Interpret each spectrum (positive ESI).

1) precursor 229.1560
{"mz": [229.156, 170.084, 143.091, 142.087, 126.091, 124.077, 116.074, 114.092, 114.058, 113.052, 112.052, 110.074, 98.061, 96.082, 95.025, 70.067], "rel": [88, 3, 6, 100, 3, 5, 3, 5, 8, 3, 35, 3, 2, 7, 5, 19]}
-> Composition C11H21N2O3+; not identified further. (p = 0.91). RT = 0.3 min.
Candidates, with the chance of each: Tmap, CC(C(=O)N1CCCC1C(=O)[O-])[N+](C)(C)C as [M]+ (43%) | C[N+](C)(C)CCC(=O)N1CCCC1C(=O)O as [M]+ (in silico) (5%) | other (52%)
Peaks: 70.067 = C4H8N+ | 95.025 = C4H3N2O+ | 96.082 = C6H10N+ | 114.092 = C6H12NO+ | 124.077 = C7H10NO+ | 142.087 = C7H12NO2+ | 229.156 = C11H21N2O3+ precursor

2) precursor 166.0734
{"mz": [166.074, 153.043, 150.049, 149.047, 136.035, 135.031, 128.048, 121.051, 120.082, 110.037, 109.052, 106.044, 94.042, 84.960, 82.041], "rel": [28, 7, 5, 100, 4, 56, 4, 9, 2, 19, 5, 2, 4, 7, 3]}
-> Composition C6H8N5O+; not identified further. Likely class: Imidazopyrimidines. (p = 1.00). RT = 0.4 min.
Peaks: 109.052 = C4H5N4+ | 110.037 = C4H4N3O+ | 121.051 = C5H5N4+ | 135.031 = C5H3N4O+ | 149.047 = C6H5N4O+ | 166.074 = C6H8N5O+ precursor

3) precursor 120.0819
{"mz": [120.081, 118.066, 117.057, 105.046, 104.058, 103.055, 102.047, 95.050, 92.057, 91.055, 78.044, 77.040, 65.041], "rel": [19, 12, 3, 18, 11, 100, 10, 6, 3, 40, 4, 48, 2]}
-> Composition C8H10N+; not identified further. (p = 1.00). RT = 0.5 min.
Peaks: 77.040 = C6H5+ | 91.055 = C7H7+ | 103.055 = C8H7+ | 120.081 = C8H10N+ precursor

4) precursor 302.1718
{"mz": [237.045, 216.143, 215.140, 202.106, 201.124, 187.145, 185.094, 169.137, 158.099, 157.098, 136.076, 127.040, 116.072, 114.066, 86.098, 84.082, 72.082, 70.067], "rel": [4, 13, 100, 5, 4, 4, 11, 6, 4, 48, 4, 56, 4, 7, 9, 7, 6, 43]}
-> C13H24N3O5+; most likely C13H23N3O5 as [M+H]+. No structure assigned. (p = 0.97). RT = 0.5 min.
Candidates for C13H23N3O5 [M+H]+, with the chance of each: Ser-Pro-Val, CC(C)C(NC(=O)C1CCCN1C(=O)C(N)CO)C(=O)O (45%) | other (55%)
Peaks: 70.067 = C4H8N+ | 72.082 = C4H10N+ | 84.082 = C5H10N+ | 86.098 = C5H12N+ | 114.066 = C4H8N3O+ | 127.040 = C6H7O3+ | 157.098 = C7H13N2O2+ | 185.094 = C8H13N2O3+ | 187.145 = C9H19N2O2+ | 201.124 = C9H17N2O3+ | 215.140 = C10H19N2O3+

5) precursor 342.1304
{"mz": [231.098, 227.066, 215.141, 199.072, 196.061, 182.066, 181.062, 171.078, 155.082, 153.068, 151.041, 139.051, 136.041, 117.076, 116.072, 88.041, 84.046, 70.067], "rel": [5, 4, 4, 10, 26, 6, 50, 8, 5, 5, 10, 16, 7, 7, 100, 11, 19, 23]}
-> C14H20N3O7+; most likely C14H19N3O7 as [M+H]+. No structure assigned. (p = 0.91). RT = 0.5 min.
Candidates, with the chance of each: O=C(O)CC(NC(=O)C1CCC(=O)N1)C(=O)N1CCCC1C(=O)O as [M+H]+ (in silico) (15%) | Glu-Asp-Pro, NC(CCC(=O)O)C(=O)NC(CC(=O)O)C(=O)N1CCCC1C(=O)O as [M+H-H2O]+ (5%) | other (80%)
Peaks: 70.067 = C4H8N+ | 84.046 = C4H6NO+ | 88.041 = C3H6NO2+ | 116.072 = C5H10NO2+ | 136.041 = C7H6NO2+ | 139.051 = C6H7N2O2+ | 151.041 = C8H7O3+ | 153.068 = C7H9N2O2+ | 155.082 = C7H11N2O2+ | 171.078 = C7H11N2O3+ | 181.062 = C8H9N2O3+ | 196.061 = C9H10NO4+ | 199.072 = C8H11N2O4+ | 227.066 = C9H11N2O5+ | 231.098 = C9H15N2O5+

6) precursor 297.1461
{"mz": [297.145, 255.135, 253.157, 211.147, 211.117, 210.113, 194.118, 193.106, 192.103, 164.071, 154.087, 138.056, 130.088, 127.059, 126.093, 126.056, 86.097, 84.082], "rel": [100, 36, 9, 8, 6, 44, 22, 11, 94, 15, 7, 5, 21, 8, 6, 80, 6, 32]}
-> C14H21N2O5+; most likely C14H20N2O5 as [M+H]+. No structure assigned. Likely class: Carboxylic acids and derivatives. (p = 0.95). RT = 0.7 min.
Candidates for C14H20N2O5 [M+H]+, with the chance of each: CC(=O)NC(CCCCn1cc(O)c(=O)cc1C)C(=O)O (in silico) (13%) | CC(=O)NC(CCCCn1ccc(=O)c(O)c1C)C(=O)O (in silico) (4%) | CC(=O)NC(CCCCn1c(C)cc(O)cc1=O)C(=O)O (in silico) (3%) | other (80%)
Peaks: 84.082 = C5H10N+ | 86.097 = C5H12N+ | 126.056 = C6H8NO2+ | 126.093 = C7H12NO+ | 130.088 = C6H12NO2+ | 138.056 = C7H8NO2+ | 154.087 = C8H12NO2+ | 164.071 = C9H10NO2+ | 192.103 = C11H14NO2+ | 194.118 = C11H16NO2+ | 210.113 = C11H16NO3+ | 211.147 = C11H19N2O2+ | 253.157 = C13H21N2O3+ | 255.135 = C12H19N2O4+ | 297.145 = C14H21N2O5+ precursor

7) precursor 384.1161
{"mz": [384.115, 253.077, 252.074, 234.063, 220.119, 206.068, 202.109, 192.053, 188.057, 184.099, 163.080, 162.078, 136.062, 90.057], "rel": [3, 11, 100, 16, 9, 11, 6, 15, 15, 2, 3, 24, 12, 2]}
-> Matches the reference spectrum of S-N6-succinyladenosine. Formula C14H17N5O8, ion [M+H]+, structure O=C(O)CC(Nc1ncnc2c1ncn2C1OC(CO)C(O)C1O)C(=O)O. Compound class: Nucleosides, nucleotides, and analogues / Purine nucleosides. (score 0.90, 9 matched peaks). RT = 0.7 min.
Peaks: 192.053 = C7H6N5O2+ | 384.115 = C14H18N5O8+ precursor

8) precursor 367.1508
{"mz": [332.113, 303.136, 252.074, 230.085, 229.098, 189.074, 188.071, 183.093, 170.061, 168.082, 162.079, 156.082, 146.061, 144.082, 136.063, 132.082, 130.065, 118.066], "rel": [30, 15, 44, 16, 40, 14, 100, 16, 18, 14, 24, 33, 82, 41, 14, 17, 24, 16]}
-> Formula C17H22N2O7, ion [M+H]+. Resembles 1-beta-D-Glucopyranosyl-L-tryptophan (c1(CC(N)C(=O)O)cn(C2OC(CO)C(O)C(O)C2O)c2ccccc12) but not peak for peak; possibly an isomer. Belongs to Nucleosides, nucleotides, and analogues > Nucleoside and nucleotide analogues. RT = 0.8 min.
Peaks: 118.066 = C8H8N+ | 130.065 = C9H8N+ | 132.082 = C9H10N+ | 144.082 = C10H10N+ | 146.061 = C9H8NO+ | 156.082 = C11H10N+ | 168.082 = C12H10N+ | 170.061 = C11H8NO+ | 183.093 = C12H11N2+ | 188.071 = C11H10NO2+ | 229.098 = C13H13N2O2+ | 303.136 = C16H19N2O4+ | 332.113 = C17H18NO6+

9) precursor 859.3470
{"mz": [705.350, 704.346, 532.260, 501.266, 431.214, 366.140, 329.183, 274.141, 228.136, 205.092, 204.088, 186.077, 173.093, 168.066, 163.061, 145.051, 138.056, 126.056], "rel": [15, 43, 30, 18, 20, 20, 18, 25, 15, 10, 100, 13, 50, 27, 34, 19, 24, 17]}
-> Unknown. RT = 0.8 min

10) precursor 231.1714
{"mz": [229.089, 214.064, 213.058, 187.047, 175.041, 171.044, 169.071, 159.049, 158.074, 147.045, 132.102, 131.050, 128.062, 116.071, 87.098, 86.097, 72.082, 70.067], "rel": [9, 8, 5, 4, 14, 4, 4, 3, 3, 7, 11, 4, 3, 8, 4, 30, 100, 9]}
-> C11H23N2O3+; most likely C11H22N2O3 as [M+H]+. No structure assigned. Likely class: Carboxylic acids and derivatives. (p = 0.98). RT = 0.8 min.
Candidates for C11H22N2O3 [M+H]+, with the chance of each: Valylleucine, CC(C)CC(NC(=O)C(N)C(C)C)C(=O)O (13%) | ValylIsoleucine, CCC(C)C(NC(=O)C(N)C(C)C)C(=O)O (4%) | other (83%)
Peaks: 70.067 = C4H8N+ | 72.082 = C4H10N+ | 86.097 = C5H12N+ | 116.071 = C5H10NO2+ | 132.102 = C6H14NO2+

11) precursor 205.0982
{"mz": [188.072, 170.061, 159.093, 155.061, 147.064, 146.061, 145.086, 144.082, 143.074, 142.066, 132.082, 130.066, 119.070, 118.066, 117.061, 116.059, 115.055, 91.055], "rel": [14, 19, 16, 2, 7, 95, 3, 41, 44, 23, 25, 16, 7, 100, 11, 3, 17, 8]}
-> Tryptophan, C11H12N2O2, [M+H]+, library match (level 2). SMILES c12ccccc1[nH]cc2CC(N)C(=O)O. (Organoheterocyclic compounds > Indoles and derivatives). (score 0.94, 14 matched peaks). RT = 0.9 min.
Peaks: 91.055 = C7H7+ | 115.055 = C9H7+ | 118.066 = C8H8N+ from *c1c[nH]c2ccccc12 | 130.066 = C9H8N+ indolylmethyl (quinolinium) | 132.082 = C9H10N+ from *Cc1c[nH]c2ccccc12 | 142.066 = C10H8N+ | 144.082 = C10H10N+ | 146.061 = C9H8NO+ | 159.093 = C10H11N2+ tryptophan immonium | 170.061 = C11H8NO+ | 188.072 = C11H10NO2+

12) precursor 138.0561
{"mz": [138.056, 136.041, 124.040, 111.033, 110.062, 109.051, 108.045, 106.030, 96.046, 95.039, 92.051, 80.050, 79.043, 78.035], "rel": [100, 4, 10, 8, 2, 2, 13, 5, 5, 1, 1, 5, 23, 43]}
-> Methyl nicotinate, C7H7NO2, [M+H]+, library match (level 2). SMILES O=C(OC)c1cccnc1. Class: Pyridines and derivatives. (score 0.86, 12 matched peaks). RT = 1.1 min.
Peaks: 78.035 = C5H4N+ from *c1cccnc1 | 80.050 = C5H6N+ from *c1cccnc1 | 92.051 = C6H6N+ | 106.030 = C6H4NO+ | 108.045 = C6H6NO+ | 110.062 = C6H8NO+ | 124.040 = C6H6NO2+ | 138.056 = C7H8NO2+ precursor

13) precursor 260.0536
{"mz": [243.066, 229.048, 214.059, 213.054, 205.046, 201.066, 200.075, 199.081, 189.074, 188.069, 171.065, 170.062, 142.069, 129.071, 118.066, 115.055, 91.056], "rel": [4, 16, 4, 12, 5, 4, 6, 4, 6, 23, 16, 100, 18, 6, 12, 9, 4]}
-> C11H11NNaO5+; most likely C11H11NO5 as [M+Na]+. No structure assigned. This ion alone may not settle the call. (p = 0.90). RT = 1.4 min.
Peaks: 115.055 = C9H7+ | 118.066 = C8H8N+ | 129.071 = C10H9+ | 188.069 = C9H11NNaO2+

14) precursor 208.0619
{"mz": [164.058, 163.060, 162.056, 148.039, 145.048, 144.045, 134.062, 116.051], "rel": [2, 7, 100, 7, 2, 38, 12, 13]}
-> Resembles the [M+H]+ spectrum of 2-oxo-1,2,3,4-tetrahydroquinoline-4-carboxylic acid (O=C1CC(C(=O)O)c2ccccc2N1, m/z 192.0655); the precursor differs by +O. That gives C10H9NO4 ([M+H]+). Most simply an extra oxygen (hydroxylated or oxidized form), position undetermined. Treat the relationship as a lead only. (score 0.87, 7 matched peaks). RT = 1.5 min.
Peaks: 134.062 = C8H8NO+ | 144.045 = C9H6NO+ | 148.039 = C8H6NO2+ | 162.056 = C9H8NO2+

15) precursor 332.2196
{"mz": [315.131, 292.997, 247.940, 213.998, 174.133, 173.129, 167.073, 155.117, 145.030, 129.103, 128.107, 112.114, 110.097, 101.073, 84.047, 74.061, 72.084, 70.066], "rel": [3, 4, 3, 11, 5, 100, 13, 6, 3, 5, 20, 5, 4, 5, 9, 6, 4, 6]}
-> C15H30N3O5+; most likely C15H29N3O5 as [M+H]+. No structure assigned. Likely class: Carboxylic acids and derivatives. (p = 0.94). RT = 2.1 min.
Peaks: 70.066 = C4H8N+ | 74.061 = C3H8NO+ | 101.073 = C4H9N2O+ | 112.114 = C7H14N+ | 128.107 = C7H14NO+ | 129.103 = C6H13N2O+ | 167.073 = C9H11O3+ | 173.129 = C8H17N2O2+

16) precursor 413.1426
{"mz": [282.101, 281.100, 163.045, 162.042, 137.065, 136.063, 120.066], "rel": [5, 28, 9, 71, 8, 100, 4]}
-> C15H20N6O8, seen as [M+H]+. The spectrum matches N6-Threonylcarbamoyladenosine, CC(O)C(NC(=O)Nc1ncnc2c1ncn2C1OC(CO)C(O)C1O)C(=O)O (MSI level 2). Class: Nucleosides, nucleotides, and analogues > Purine nucleosides. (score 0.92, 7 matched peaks). RT = 2.2 min.
Peaks: 120.066 = C4H10NO3+ from *NC(C(=O)O)C(C)O | 162.042 = C6H4N5O+

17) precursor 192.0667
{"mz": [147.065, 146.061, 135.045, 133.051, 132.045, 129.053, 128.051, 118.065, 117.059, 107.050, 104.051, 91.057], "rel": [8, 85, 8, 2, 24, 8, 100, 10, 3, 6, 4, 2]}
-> (2-oxo-2,3-dihydro-1H-indol-3-yl)acetic acid, C10H9NO3, [M+H]+, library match (level 2). SMILES O=C(O)CC1C(=O)Nc2ccccc21. Compound class: Organoheterocyclic compounds / Indoles and derivatives. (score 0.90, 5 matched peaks). RT = 2.5 min.
Peaks: 104.051 = C7H6N+ | 118.065 = C8H8N+ | 128.051 = C9H6N+ | 132.045 = C8H6NO+ from *C1C(=O)Nc2ccccc21 | 146.061 = C9H8NO+

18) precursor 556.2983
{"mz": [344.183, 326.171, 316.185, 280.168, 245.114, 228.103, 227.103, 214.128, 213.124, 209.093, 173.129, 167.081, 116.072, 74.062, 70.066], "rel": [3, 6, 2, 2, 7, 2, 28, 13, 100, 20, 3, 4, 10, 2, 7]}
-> C25H42N5O9+; most likely C25H41N5O9 as [M+H]+. No structure assigned. (p = 0.99). RT = 2.6 min.
Candidates for C25H41N5O9 [M+H]+, with the chance of each: CC(=O)NC(C(=O)NC(C(=O)NC(C(=O)N1CCCC1C(=O)N1CCCC1C(=O)O)C(C)C)C(C)O)C(C)O (in silico) (21%) | other (79%)
Peaks: 70.066 = C4H8N+ | 116.072 = C5H10NO2+ | 209.093 = C10H13N2O3+ | 213.124 = C10H17N2O3+ | 227.103 = C10H15N2O4+ | 245.114 = C10H17N2O5+

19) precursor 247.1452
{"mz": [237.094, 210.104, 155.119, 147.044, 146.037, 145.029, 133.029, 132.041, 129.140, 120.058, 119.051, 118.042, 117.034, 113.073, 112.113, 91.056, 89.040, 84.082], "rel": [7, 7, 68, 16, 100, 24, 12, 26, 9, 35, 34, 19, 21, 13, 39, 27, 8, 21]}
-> Formula only (level 4): ion C14H19N2O2+; adduct uncertain. RT = 2.9 min.
Peaks: 84.082 = C5H10N+ | 89.040 = C7H5+ | 112.113 = C7H14N+ | 113.073 = C5H9N2O+ | 117.034 = C8H5O+ | 119.051 = C8H7O+ | 133.029 = C8H5O2+ | 145.029 = C9H5O2+ | 147.044 = C9H7O2+ | 155.119 = C8H15N2O+

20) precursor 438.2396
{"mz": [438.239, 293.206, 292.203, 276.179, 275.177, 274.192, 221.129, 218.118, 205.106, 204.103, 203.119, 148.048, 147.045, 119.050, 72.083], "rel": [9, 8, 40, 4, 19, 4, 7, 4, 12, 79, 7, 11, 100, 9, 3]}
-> C25H31N3O4, seen as [M+H]+. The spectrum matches Dicoumaroyl Spermidine, O=C(C=Cc1ccc(O)cc1)NCCCCNCCCNC(=O)C=Cc1ccc(O)cc1 (MSI level 2). Class: Benzenoids > Benzene and substituted derivatives. RT = 3.3 min.
Peaks: 72.083 = C4H10N+ | 119.050 = C8H7O+ from *C=Cc1ccc(O)cc1 | 147.045 = C9H7O2+ coumaroyl acylium | 203.119 = C12H15N2O+ | 204.103 = C12H14NO2+ from *CCCNC(=O)C=Cc1ccc(O)cc1 | 221.129 = C12H17N2O2+ from *NCCCNC(=O)C=Cc1ccc(O)cc1 | 274.192 = C16H24N3O+ | 275.177 = C16H23N2O2+ | 292.203 = C16H26N3O2+ | 438.239 = C25H32N3O4+ precursor

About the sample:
Organism: Mus musculus
Acquired on: maXis
Study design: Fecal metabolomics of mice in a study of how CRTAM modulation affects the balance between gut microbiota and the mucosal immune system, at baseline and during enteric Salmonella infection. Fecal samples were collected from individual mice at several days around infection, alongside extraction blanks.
Treatment: Salmonella infection
Health: healthy
Sex: female
Extract: 50% methanol
Time: day 0
Material: feces
Method: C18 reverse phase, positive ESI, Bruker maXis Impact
Study: SEED - Mouse Fecal Samples
Accession: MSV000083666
